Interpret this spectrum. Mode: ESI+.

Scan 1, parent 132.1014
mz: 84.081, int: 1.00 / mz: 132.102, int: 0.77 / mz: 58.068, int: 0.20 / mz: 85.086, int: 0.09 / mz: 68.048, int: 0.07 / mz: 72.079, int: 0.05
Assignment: Ion formula C6H14NO2+; adduct and structure open. Eluted at 16 s.
Possible structures for C6H13NO2 [M+H]+ (probability): 0.13 4-(2-Hydroxyethyl)morpholine, OCCN1CCOCC1; 0.07 Leucine, CC(C)CC(N)C(=O)O; 0.80 not listed
Peaks: 132.102: C6H14NO2+ (precursor); 84.081: C5H10N+ loss of CH4O2

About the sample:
Species: Acinonyx jubatus
Acquired on: maXis
Extract: 50% methanol
Treatment: diet transition phase 1
Material: feces
Method: C18 UHPLC, maXis Q-TOF, positive mode
Study: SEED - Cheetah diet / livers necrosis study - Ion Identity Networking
